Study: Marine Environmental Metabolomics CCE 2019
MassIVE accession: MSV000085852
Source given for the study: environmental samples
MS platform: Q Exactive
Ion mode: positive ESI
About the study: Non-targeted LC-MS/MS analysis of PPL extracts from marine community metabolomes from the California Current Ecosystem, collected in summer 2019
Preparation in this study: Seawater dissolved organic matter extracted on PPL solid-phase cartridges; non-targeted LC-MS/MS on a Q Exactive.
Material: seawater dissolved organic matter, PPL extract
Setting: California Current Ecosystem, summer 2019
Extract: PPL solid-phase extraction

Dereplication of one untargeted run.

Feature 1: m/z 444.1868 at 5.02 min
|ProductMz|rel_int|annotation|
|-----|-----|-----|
|215.1069|24|C14H15O2+|
|243.1016|26|C15H15O3+|
|271.0971|25||
|285.1124|34|C17H17O4+|
|289.1075|27||
|303.1234|47|C17H19O5+|
|317.1022|27|C17H17O6+|
|317.1392|31|C18H21O5+|
|331.1180|47|C18H19O6+|
|335.1496|25|C18H23O6+|
|345.1337|44|C19H21O6+ loss of CH9NO4|
|349.1288|53|C18H21O7+ loss of C2H9NO3|
|359.1127|27|C19H19O7+ loss of CH11NO3|
|363.1440|62|C19H23O7+ loss of CH7NO3|
|367.1386|33|C18H23O8+ loss of C2H7NO2|
|373.1279|27||
|377.1233|46|C19H21O8+ loss of CH9NO2|
|381.1563|40|C19H25O8+ loss of CH5NO2|
|391.1384|67||
|395.1346|35|C19H23O9+ loss of CH7NO|
|409.1491|100|C20H25O9+ loss of H2O + NH3|
|427.1618|40|C20H27O10+ loss of NH3|
Call: C20H30NO10+; most likely C20H26O10 as [M+NH4]+. No structure assigned.

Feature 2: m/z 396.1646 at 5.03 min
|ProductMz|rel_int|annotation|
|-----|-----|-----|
|227.1064|21||
|241.1227|21|C16H17O2+|
|255.1021|23|C16H15O3+|
|269.1175|29|C17H17O3+|
|273.1128|24|C16H17O4+|
|287.1282|30|C17H19O4+|
|297.1488|30||
|301.1078|24|C17H17O5+ loss of C2H9NO3|
|315.1229|48|C18H19O5+ loss of CH7NO3|
|315.1597|45||
|318.1357|22|C17H20NO5+ loss of C2H6O3|
|333.1336|63|C18H21O6+ loss of CH5NO2|
|333.1708|24||
|343.1172|37||
|343.1552|47||
|361.1283|100|C19H21O7+ loss of H2O + NH3|
|361.1662|69||
|364.1391|34|C18H22NO7+ loss of CH4O|
|378.1553|34|C19H24NO7+ loss of H2O|
|379.1389|99|C19H23O8+ loss of NH3|
|379.1771|59||
|396.1651|41|C19H26NO8+ (precursor)|
Call: Ion formula C19H26NO8+; adduct and structure open.

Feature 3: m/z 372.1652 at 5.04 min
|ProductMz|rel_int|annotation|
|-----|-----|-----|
|203.1068|19|C13H15O2+|
|217.0863|17||
|217.1222|16|C14H17O2+|
|231.1019|30|C14H15O3+|
|245.1173|25|C15H17O3+|
|249.1125|21|C14H17O4+|
|259.0966|26|C15H15O4+|
|263.1280|24|C15H19O4+|
|273.1125|25|C16H17O4+ loss of CH9NO4|
|273.1487|16||
|277.1074|35|C15H17O5+ loss of C2H9NO3|
|291.1228|54|C16H19O5+ loss of CH7NO3|
|291.1587|20||
|295.1180|22|C15H19O6+ loss of C2H7NO2|
|305.1022|25|C16H17O6+ loss of CH9NO2|
|309.1333|49|C16H21O6+ loss of CH5NO2|
|319.1176|44|C17H19O6+ loss of 2 H2O + NH3|
|319.1544|25||
|323.1127|30|C16H19O7+ loss of CH7NO|
|337.1282|100|C17H21O7+ loss of H2O + NH3|
|337.1649|27||
|355.1385|52|C17H23O8+ loss of NH3|
Call: C17H26NO8+; most likely C17H22O8 as [M+NH4]+. No structure assigned.

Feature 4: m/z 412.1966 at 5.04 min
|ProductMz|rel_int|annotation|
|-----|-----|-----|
|243.1381|22|C16H19O2+|
|271.0968|22||
|271.1330|27|C17H19O3+|
|285.1487|26|C18H21O3+|
|299.1281|27|C18H19O4+|
|303.1230|25|C17H19O5+|
|303.1595|22|C18H23O4+|
|313.1435|42|C19H21O4+ loss of CH9NO4|
|317.1017|26|C17H17O6+ loss of C3H13NO2|
|317.1389|28|C18H21O5+ loss of C2H9NO3|
|331.1174|36|C18H19O6+ loss of C2H11NO2|
|331.1544|57|C19H23O5+ loss of CH7NO3|
|341.1387|24|C20H21O5+ loss of H9NO3|
|349.1280|47|C18H21O7+ loss of C2H9NO|
|349.1650|38|C19H25O6+ loss of CH5NO2|
|359.1116|24||
|359.1490|61|C20H23O6+ loss of 2 H2O + NH3|
|377.1219|68||
|377.1606|100|C20H25O7+ loss of H2O + NH3|
|394.1468|27||
|395.1334|52||
|395.1711|58|C20H27O8+ loss of NH3|
Call: C20H30NO8+; most likely C20H26O8 as [M+NH4]+. No structure assigned.

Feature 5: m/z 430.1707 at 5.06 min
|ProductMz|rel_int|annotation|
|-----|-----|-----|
|89.0604|40|C4H9O2+|
|243.1017|35||
|275.0922|35||
|289.1075|49|C16H17O5+|
|303.1232|46|C17H19O5+|
|317.1021|61|C17H17O6+|
|317.1389|49|C18H21O5+|
|321.1337|37|C17H21O6+|
|331.1176|40|C18H19O6+ loss of CH9NO4|
|331.1545|42||
|335.1127|74|C17H19O7+ loss of C2H9NO3|
|335.1497|36|C18H23O6+ loss of CH5NO4|
|349.1282|84|C18H21O7+ loss of CH7NO3|
|349.1655|47||
|363.1077|50|C18H19O8+ loss of CH9NO2|
|367.1391|57|C18H23O8+ loss of CH5NO2|
|377.1221|60||
|377.1606|70||
|381.1154|48||
|395.1335|100|C19H23O9+ loss of H2O + NH3|
|395.1717|59||
|413.1366|40||
Call: C19H28NO10+; most likely C19H24O10 as [M+NH4]+. No structure assigned.

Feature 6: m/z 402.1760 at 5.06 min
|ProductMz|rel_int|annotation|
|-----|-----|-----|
|89.0603|72|C4H9O2+|
|133.0860|37|C6H13O3+|
|243.1018|28|C15H15O3+|
|247.0965|37||
|261.1138|46|C15H17O4+|
|271.0982|26|C16H15O4+|
|275.1294|30|C16H19O4+|
|279.1249|30||
|289.1090|51|C16H17O5+|
|293.1401|28|C16H21O5+|
|303.1246|38|C17H19O5+ loss of CH9NO4|
|307.1195|59|C16H19O6+ loss of C2H9NO3|
|321.1353|68|C17H21O6+ loss of CH7NO3|
|325.1304|35|C16H21O7+ loss of C2H7NO2|
|335.1149|50|C17H19O7+ loss of CH9NO2|
|339.1460|56|C17H23O7+ loss of CH5NO2|
|349.1300|63|C18H21O7+ loss of 2 H2O + NH3|
|349.1669|31||
|353.1256|34|C17H21O8+ loss of CH7NO|
|367.1410|100|C18H23O8+ loss of H2O + NH3|
|367.1784|26||
|385.1491|43|C18H25O9+ loss of NH3|
Call: C18H28NO9+; most likely C18H24O9 as [M+NH4]+. No structure assigned.

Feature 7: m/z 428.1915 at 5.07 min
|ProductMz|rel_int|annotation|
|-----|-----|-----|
|241.1228|23||
|269.1181|24|C17H17O3+|
|273.1130|26||
|287.1285|35|C17H19O4+|
|301.1079|22|C17H17O5+|
|301.1443|29|C18H21O4+|
|315.1235|38|C18H19O5+|
|319.1184|25|C17H19O6+|
|329.1390|40|C19H21O5+ loss of CH9NO4|
|333.1343|40|C18H21O6+ loss of C2H9NO3|
|347.1123|27|C18H19O7+ loss of C2H11NO2|
|347.1499|58|C19H23O6+ loss of CH7NO3|
|351.1447|23|C18H23O7+ loss of C2H7NO2|
|357.1336|25|C20H21O6+ loss of H9NO3|
|361.1291|29|C19H21O7+ loss of CH9NO2|
|365.1223|23||
|365.1606|42|C19H25O7+ loss of CH5NO2|
|375.1443|66|C20H23O7+ loss of 2 H2O + NH3|
|379.1419|31||
|393.1160|30||
|393.1552|100|C20H25O8+ loss of H2O + NH3|
|411.1715|42||
Call: C20H30NO9+; most likely C20H26O9 as [M+NH4]+. No structure assigned.

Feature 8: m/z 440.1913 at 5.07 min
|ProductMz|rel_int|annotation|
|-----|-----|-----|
|257.1171|18|C16H17O3+|
|281.1178|22|C18H17O3+|
|285.1122|19||
|299.1285|35|C18H19O4+|
|313.1437|24|C19H21O4+|
|317.1392|21|C18H21O5+|
|327.1233|29|C19H19O5+|
|331.1550|18|C19H23O5+|
|341.1391|36|C20H21O5+ loss of CH9NO4|
|345.1339|32|C19H21O6+ loss of C2H9NO3|
|359.1121|19||
|359.1494|57|C20H23O6+ loss of CH7NO3|
|363.1454|19|C19H23O7+ loss of C2H7NO2|
|369.1335|18|C21H21O6+ loss of H9NO3|
|373.1295|24|C20H21O7+ loss of CH9NO2|
|377.1222|19||
|377.1604|39|C20H25O7+ loss of CH5NO2|
|387.1431|57||
|391.1436|23||
|405.1155|23||
|405.1553|100|C21H25O8+ loss of H2O + NH3|
|423.1713|59||
Call: C21H30NO9+; most likely C21H26O9 as [M+NH4]+. No structure assigned.

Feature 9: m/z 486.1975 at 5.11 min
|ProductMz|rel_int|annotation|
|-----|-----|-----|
|89.0603|100|C4H9O2+|
|109.0287|38|C6H5O2+|
|133.0862|50|C6H13O3+|
|153.0547|42|C8H9O3+|
|299.1279|30||
|313.1068|37||
|327.1229|42|C19H19O5+|
|331.1184|33||
|345.1338|42|C19H21O6+|
|355.1178|31|C20H19O6+|
|359.1490|31|C20H23O6+|
|373.1283|60|C20H21O7+|
|387.1422|43||
|391.1407|52|C20H23O8+ loss of C2H9NO3|
|401.1205|35||
|405.1548|59|C21H25O8+ loss of CH7NO3|
|419.1347|42|C21H23O9+ loss of CH9NO2|
|423.1683|33||
|433.1446|69||
|437.1476|29||
|451.1594|89||
|469.1706|32|C22H29O11+ loss of NH3|
Call: Ion formula C22H32NO11+; adduct and structure open.

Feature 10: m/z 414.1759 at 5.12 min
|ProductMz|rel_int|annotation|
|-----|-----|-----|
|227.1071|22|C15H15O2+|
|245.1176|27|C15H17O3+|
|259.0977|21||
|273.1133|33|C16H17O4+|
|287.1289|28|C17H19O4+|
|291.1238|20|C16H19O5+|
|301.1083|40|C17H17O5+|
|305.1396|24|C17H21O5+|
|315.1237|34|C18H19O5+ loss of CH9NO4|
|315.1603|27||
|319.1190|44|C17H19O6+ loss of C2H9NO3|
|333.1344|65|C18H21O6+ loss of CH7NO3|
|333.1712|24||
|337.1294|30|C17H21O7+ loss of C2H7NO2|
|347.1139|36|C18H19O7+ loss of CH9NO2|
|351.1454|51|C18H23O7+ loss of CH5NO2|
|361.1289|50|C19H21O7+ loss of 2 H2O + NH3|
|361.1667|34||
|365.1246|34|C18H21O8+ loss of CH7NO|
|379.1400|100|C19H23O8+ loss of H2O + NH3|
|379.1778|33||
|397.1479|50||
Call: C19H28NO9+; most likely C19H24O9 as [M+NH4]+. No structure assigned.

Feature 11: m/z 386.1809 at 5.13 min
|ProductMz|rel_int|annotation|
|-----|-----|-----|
|203.1068|22|C13H15O2+|
|217.1223|20|C14H17O2+|
|227.1070|18|C15H15O2+|
|231.1013|22||
|245.1176|35|C15H17O3+|
|259.1346|28|C16H19O3+|
|263.1296|20|C15H19O4+|
|273.1139|30|C16H17O4+|
|277.1092|18||
|277.1454|22|C16H21O4+|
|287.1297|36|C17H19O4+ loss of CH9NO4|
|291.1245|35|C16H19O5+ loss of C2H9NO3|
|305.1403|69|C17H21O5+ loss of CH7NO3|
|309.1355|20|C16H21O6+ loss of C2H7NO2|
|319.1196|26|C17H19O6+ loss of CH9NO2|
|323.1140|21|C16H19O7+ loss of C2H9NO|
|323.1509|46|C17H23O6+ loss of CH5NO2|
|333.1353|57|C18H21O6+ loss of 2 H2O + NH3|
|337.1307|27|C17H21O7+ loss of CH7NO|
|351.1081|24||
|351.1462|100|C18H23O7+ loss of H2O + NH3|
|369.1568|54|C18H25O8+ loss of NH3|
Call: C18H28NO8+; most likely C18H24O8 as [M+NH4]+. No structure assigned.

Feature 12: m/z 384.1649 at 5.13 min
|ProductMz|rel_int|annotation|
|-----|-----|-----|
|215.1071|23|C14H15O2+|
|243.1019|28|C15H15O3+|
|257.1174|24|C16H17O3+|
|261.1125|22|C15H17O4+|
|271.0969|22|C16H15O4+|
|275.1280|29|C16H19O4+|
|285.1124|23|C17H17O4+ loss of CH9NO4|
|285.1483|23||
|289.1075|36|C16H17O5+ loss of C2H9NO3|
|303.1231|55|C17H19O5+ loss of CH7NO3|
|303.1592|32||
|307.1181|23|C16H19O6+ loss of C2H7NO2|
|317.1019|24|C17H17O6+ loss of CH9NO2|
|321.1335|58|C17H21O6+ loss of CH5NO2|
|331.1172|39||
|331.1544|46||
|335.1122|31||
|349.1280|100|C18H21O7+ loss of H2O + NH3|
|349.1653|53||
|367.1388|79|C18H23O8+ loss of NH3|
|367.1764|33||
|384.1683|22|C18H26NO8+ (precursor)|
Call: C18H26NO8+; most likely C18H22O8 as [M+NH4]+. No structure assigned.

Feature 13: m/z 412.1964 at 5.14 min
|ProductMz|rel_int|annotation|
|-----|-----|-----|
|203.1067|21|C13H15O2+|
|229.1225|19|C15H17O2+|
|271.0971|21||
|271.1332|25|C17H19O3+|
|285.1128|20|C17H17O4+|
|285.1488|26|C18H21O3+|
|299.1280|26|C18H19O4+|
|303.1230|22|C17H19O5+|
|313.1434|38|C19H21O4+ loss of CH9NO4|
|317.1021|28|C17H17O6+ loss of C3H13NO2|
|317.1386|31|C18H21O5+ loss of C2H9NO3|
|331.1174|33|C18H19O6+ loss of C2H11NO2|
|331.1543|63|C19H23O5+ loss of CH7NO3|
|341.1384|19|C20H21O5+ loss of H9NO3|
|349.1276|36||
|349.1651|39|C19H25O6+ loss of CH5NO2|
|359.1114|20||
|359.1493|59|C20H23O6+ loss of 2 H2O + NH3|
|377.1217|54||
|377.1602|100|C20H25O7+ loss of H2O + NH3|
|395.1328|43||
|395.1710|61|C20H27O8+ loss of NH3|
Call: C20H30NO8+; most likely C20H26O8 as [M+NH4]+. No structure assigned.

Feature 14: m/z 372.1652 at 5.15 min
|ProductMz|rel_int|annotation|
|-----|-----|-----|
|189.0910|17|C12H13O2+|
|203.1066|18|C13H15O2+|
|217.0868|18||
|217.1221|17|C14H17O2+|
|231.1018|32|C14H15O3+|
|245.1173|26|C15H17O3+|
|249.1119|25||
|259.0970|30|C15H15O4+|
|263.1283|22|C15H19O4+|
|273.1126|23|C16H17O4+ loss of CH9NO4|
|277.1075|41|C15H17O5+ loss of C2H9NO3|
|291.1232|57|C16H19O5+ loss of CH7NO3|
|291.1592|16||
|295.1181|24|C15H19O6+ loss of C2H7NO2|
|305.1025|31|C16H17O6+ loss of CH9NO2|
|309.1337|52|C16H21O6+ loss of CH5NO2|
|319.1179|45|C17H19O6+ loss of 2 H2O + NH3|
|319.1544|28||
|323.1129|36|C16H19O7+ loss of CH7NO|
|337.1284|100|C17H21O7+ loss of H2O + NH3|
|337.1651|32||
|355.1390|62|C17H23O8+ loss of NH3|
Call: C17H26NO8+; most likely C17H22O8 as [M+NH4]+. No structure assigned.

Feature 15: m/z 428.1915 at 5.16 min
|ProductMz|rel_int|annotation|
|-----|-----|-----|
|269.1174|26|C17H17O3+|
|273.1120|29||
|287.1277|38|C17H19O4+|
|301.1432|31|C18H21O4+|
|305.1381|24||
|315.1226|49|C18H19O5+|
|319.1179|30|C17H19O6+|
|329.1384|42|C19H21O5+ loss of CH9NO4|
|333.0966|23|C17H17O7+ loss of C3H13NO2|
|333.1334|46|C18H21O6+ loss of C2H9NO3|
|347.1118|24||
|347.1490|58|C19H23O6+ loss of CH7NO3|
|351.1442|28|C18H23O7+ loss of C2H7NO2|
|357.1330|24|C20H21O6+ loss of H9NO3|
|361.1285|39|C19H21O7+ loss of CH9NO2|
|365.1217|24||
|365.1601|48|C19H25O7+ loss of CH5NO2|
|375.1436|65|C20H23O7+ loss of 2 H2O + NH3|
|379.1417|35||
|393.1152|30||
|393.1544|100|C20H25O8+ loss of H2O + NH3|
|411.1694|53||
Call: C20H30NO9+; most likely C20H26O9 as [M+NH4]+. No structure assigned.

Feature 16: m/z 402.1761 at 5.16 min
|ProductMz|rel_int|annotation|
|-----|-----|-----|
|215.1070|26|C14H15O2+|
|219.1016|28|C13H15O3+|
|233.1166|26||
|243.1019|27|C15H15O3+|
|247.0962|34||
|261.1128|41|C15H17O4+|
|275.1283|29|C16H19O4+|
|279.1232|34|C15H19O5+|
|289.1077|50|C16H17O5+|
|293.1386|29|C16H21O5+|
|303.1232|32|C17H19O5+ loss of CH9NO4|
|307.1180|55|C16H19O6+ loss of C2H9NO3|
|321.1336|63|C17H21O6+ loss of CH7NO3|
|325.1284|34|C16H21O7+ loss of C2H7NO2|
|335.1130|51|C17H19O7+ loss of CH9NO2|
|339.1446|61|C17H23O7+ loss of CH5NO2|
|349.1282|57|C18H21O7+ loss of 2 H2O + NH3|
|349.1657|31||
|353.1225|44||
|367.1391|100|C18H23O8+ loss of H2O + NH3|
|385.0597|63||
|385.1473|38||
Call: C18H28NO9+; most likely C18H24O9 as [M+NH4]+. No structure assigned.

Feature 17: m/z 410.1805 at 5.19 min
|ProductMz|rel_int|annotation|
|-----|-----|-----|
|218.0812|22|C12H12NO3+|
|229.1226|23|C15H17O2+|
|241.1226|20|C16H17O2+|
|269.1179|23|C17H17O3+|
|283.1333|26|C18H19O3+|
|285.1494|19|C18H21O3+|
|287.1283|17|C17H19O4+|
|301.1441|24|C18H21O4+|
|311.1282|25|C19H19O4+ loss of CH9NO4|
|315.1234|23|C18H19O5+ loss of C2H9NO3|
|329.1389|52|C19H21O5+ loss of CH7NO3|
|329.1760|17||
|333.1350|18|C18H21O6+ loss of C2H7NO2|
|347.1494|63|C19H23O6+ loss of CH5NO2|
|357.1336|44|C20H21O6+ loss of 2 H2O + NH3|
|357.1712|18||
|361.1305|18|C19H21O7+ loss of CH7NO|
|375.1443|100|C20H23O7+ loss of H2O + NH3|
|375.1823|23||
|392.1748|28||
|393.1545|94|C20H25O8+ loss of NH3|
|410.1750|22||
Call: Ion formula C20H28NO8+; adduct and structure open.

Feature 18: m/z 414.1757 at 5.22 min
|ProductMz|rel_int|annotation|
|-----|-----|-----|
|89.0603|65|C4H9O2+|
|133.0862|38|C6H13O3+|
|245.1174|24|C15H17O3+|
|259.0977|25||
|273.1132|42|C16H17O4+|
|287.1288|30|C17H19O4+|
|291.1238|27|C16H19O5+|
|301.1081|37|C17H17O5+|
|315.1235|29|C18H19O5+ loss of CH9NO4|
|315.1603|29||
|319.1188|48|C17H19O6+ loss of C2H9NO3|
|333.1343|60|C18H21O6+ loss of CH7NO3|
|333.1713|26||
|337.1286|33|C17H21O7+ loss of C2H7NO2|
|347.1138|39|C18H19O7+ loss of CH9NO2|
|351.1452|56|C18H23O7+ loss of CH5NO2|
|361.1288|54|C19H21O7+ loss of 2 H2O + NH3|
|361.1667|40||
|365.1250|34|C18H21O8+ loss of CH7NO|
|379.1395|100|C19H23O8+ loss of H2O + NH3|
|379.1779|45||
|397.1464|61||
Call: C19H28NO9+; most likely C19H24O9 as [M+NH4]+. No structure assigned.

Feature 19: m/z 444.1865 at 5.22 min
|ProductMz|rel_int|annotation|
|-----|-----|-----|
|117.0550|100|C5H9O3+|
|243.1020|12|C15H15O3+|
|257.1174|12||
|261.1128|10|C15H17O4+|
|271.0973|12||
|285.1126|15|C17H17O4+|
|289.1079|13||
|303.1234|19|C17H19O5+|
|317.1388|14|C18H21O5+|
|321.1339|11|C17H21O6+|
|331.1182|23|C18H19O6+|
|345.1336|18|C19H21O6+ loss of CH9NO4|
|349.1287|24|C18H21O7+ loss of C2H9NO3|
|359.1125|13|C19H19O7+ loss of CH11NO3|
|363.1441|27|C19H23O7+ loss of CH7NO3|
|367.1399|13|C18H23O8+ loss of C2H7NO2|
|377.1234|22|C19H21O8+ loss of CH9NO2|
|381.1559|17|C19H25O8+ loss of CH5NO2|
|391.1390|30|C20H23O8+ loss of 2 H2O + NH3|
|395.1340|17|C19H23O9+ loss of CH7NO|
|409.1477|40||
|427.1598|19|C20H27O10+ loss of NH3|
Call: C20H30NO10+; most likely C20H26O10 as [M+NH4]+. No structure assigned.

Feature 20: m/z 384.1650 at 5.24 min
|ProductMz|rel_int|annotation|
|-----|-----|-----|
|215.1069|25|C14H15O2+|
|229.1221|22||
|243.1020|29|C15H15O3+|
|243.1385|21|C16H19O2+|
|257.1175|26|C16H17O3+|
|261.1126|29|C15H17O4+|
|271.0970|23|C16H15O4+|
|275.1283|29|C16H19O4+|
|285.1489|27||
|289.1075|36|C16H17O5+ loss of C2H9NO3|
|303.1231|53|C17H19O5+ loss of CH7NO3|
|303.1591|40||
|307.1181|29|C16H19O6+ loss of C2H7NO2|
|321.1335|58|C17H21O6+ loss of CH5NO2|
|331.1173|40||
|331.1545|46||
|335.1131|27|C17H19O7+ loss of CH7NO|
|349.1280|100|C18H21O7+ loss of H2O + NH3|
|349.1656|66||
|367.1388|77|C18H23O8+ loss of NH3|
|367.1763|40||
|384.1654|25|C18H26NO8+ (precursor)|
Call: C18H26NO8+; most likely C18H22O8 as [M+NH4]+. No structure assigned.

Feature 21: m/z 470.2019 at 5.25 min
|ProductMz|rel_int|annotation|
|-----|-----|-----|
|241.1225|26|C16H17O2+|
|269.1180|28||
|283.1335|28||
|297.1129|27||
|311.1281|35|C19H19O4+|
|315.1231|28||
|325.1441|29|C20H21O4+|
|329.1389|42|C19H21O5+|
|343.1176|27|C19H19O6+|
|343.1552|29|C20H23O5+|
|357.1339|54|C20H21O6+|
|361.1283|26|C19H21O7+|
|371.1492|43|C21H23O6+ loss of CH9NO4|
|375.1463|45|C20H23O7+ loss of C2H9NO3|
|389.1619|65|C21H25O7+ loss of CH7NO3|
|399.1402|28||
|403.1412|35|C21H23O8+ loss of CH9NO2|
|407.1761|37||
|417.1522|72||
|421.1556|30||
|435.1673|100|C22H27O9+ loss of H2O + NH3|
|453.1824|45||
Call: C22H32NO10+; most likely C22H28O10 as [M+NH4]+. No structure assigned.

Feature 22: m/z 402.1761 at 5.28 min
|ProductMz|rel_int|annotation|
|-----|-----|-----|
|215.1068|29|C14H15O2+|
|219.1018|29|C13H15O3+|
|243.1023|28|C15H15O3+|
|247.0966|39||
|261.1125|44|C15H17O4+|
|279.1231|34|C15H19O5+|
|289.1074|52|C16H17O5+|
|293.1024|31|C15H17O6+|
|293.1386|28|C16H21O5+|
|303.1230|35|C17H19O5+ loss of CH9NO4|
|307.1179|70|C16H19O6+ loss of C2H9NO3|
|317.1023|30|C17H17O6+ loss of CH11NO3|
|321.1334|66|C17H21O6+ loss of CH7NO3|
|325.1284|39|C16H21O7+ loss of C2H7NO2|
|335.1126|56|C17H19O7+ loss of CH9NO2|
|339.1442|58|C17H23O7+ loss of CH5NO2|
|349.1281|61|C18H21O7+ loss of 2 H2O + NH3|
|349.1655|28||
|353.1229|48|C17H21O8+ loss of CH7NO|
|367.1390|100|C18H23O8+ loss of H2O + NH3|
|367.1763|30||
|385.1488|39||
Call: C18H28NO9+; most likely C18H24O9 as [M+NH4]+. No structure assigned.

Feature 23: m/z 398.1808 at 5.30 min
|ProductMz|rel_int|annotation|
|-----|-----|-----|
|140.1435|18||
|215.1070|17|C14H15O2+|
|229.1224|23|C15H17O2+|
|243.1382|17|C16H19O2+|
|257.1175|24|C16H17O3+|
|271.1335|25|C17H19O3+|
|275.1281|22|C16H19O4+|
|285.1129|25|C17H17O4+|
|289.1441|27|C17H21O4+|
|299.1284|28|C18H19O4+ loss of CH9NO4|
|303.1234|35|C17H19O5+ loss of C2H9NO3|
|317.1389|59|C18H21O5+ loss of CH7NO3|
|321.1343|23|C17H21O6+ loss of C2H7NO2|
|331.1184|22|C18H19O6+ loss of CH9NO2|
|335.1495|46|C18H23O6+ loss of CH5NO2|
|345.1335|49|C19H21O6+ loss of 2 H2O + NH3|
|345.1707|27||
|349.1296|21|C18H21O7+ loss of CH7NO|
|363.1442|100|C19H23O7+ loss of H2O + NH3|
|363.1814|19||
|381.1545|76|C19H25O8+ loss of NH3|
|398.1827|21|C19H28NO8+ (precursor)|
Call: Ion formula C19H28NO8+; adduct and structure open.

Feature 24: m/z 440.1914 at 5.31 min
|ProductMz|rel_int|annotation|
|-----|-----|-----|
|253.1229|20||
|257.1176|22|C16H17O3+|
|271.1333|19|C17H19O3+|
|281.1178|22|C18H17O3+|
|285.1127|18||
|299.1284|34|C18H19O4+|
|313.1437|30|C19H21O4+|
|317.1389|19|C18H21O5+|
|327.1233|36|C19H19O5+|
|331.1183|19|C18H19O6+|
|331.1547|19|C19H23O5+|
|341.1388|32|C20H21O5+ loss of CH9NO4|
|345.1342|33|C19H21O6+ loss of C2H9NO3|
|359.1492|49|C20H23O6+ loss of CH7NO3|
|363.1453|25|C19H23O7+ loss of C2H7NO2|
|373.1293|24|C20H21O7+ loss of CH9NO2|
|377.1619|42|C20H25O7+ loss of CH5NO2|
|387.1440|50|C21H23O7+ loss of 2 H2O + NH3|
|387.1827|20||
|391.1421|28||
|405.1552|100|C21H25O8+ loss of H2O + NH3|
|423.1681|55|C21H27O9+ loss of NH3|
Call: C21H30NO9+; most likely C21H26O9 as [M+NH4]+. No structure assigned.

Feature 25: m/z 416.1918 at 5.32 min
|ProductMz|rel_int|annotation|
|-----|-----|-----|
|215.1071|38|C14H15O2+|
|243.1019|34||
|257.1175|38|C16H17O3+|
|261.1125|43||
|275.1281|46|C16H19O4+|
|289.1075|36|C16H17O5+|
|303.1230|71|C17H19O5+|
|307.1178|35|C16H19O6+|
|317.1386|50|C18H21O5+ loss of CH9NO4|
|321.0968|42|C16H17O7+ loss of C3H13NO2|
|321.1335|69|C17H21O6+ loss of C2H9NO3|
|331.1177|35|C18H19O6+ loss of CH11NO3|
|335.1122|39||
|335.1492|82|C18H23O6+ loss of CH7NO3|
|339.1440|36|C17H23O7+ loss of C2H7NO2|
|349.1285|62|C18H21O7+ loss of CH9NO2|
|353.1598|59|C18H25O7+ loss of CH5NO2|
|363.1438|83|C19H23O7+ loss of 2 H2O + NH3|
|367.1394|40|C18H23O8+ loss of CH7NO|
|381.1162|45||
|381.1548|100|C19H25O8+ loss of H2O + NH3|
|399.1696|35||
Call: C19H30NO9+; most likely C19H26O9 as [M+NH4]+. No structure assigned.
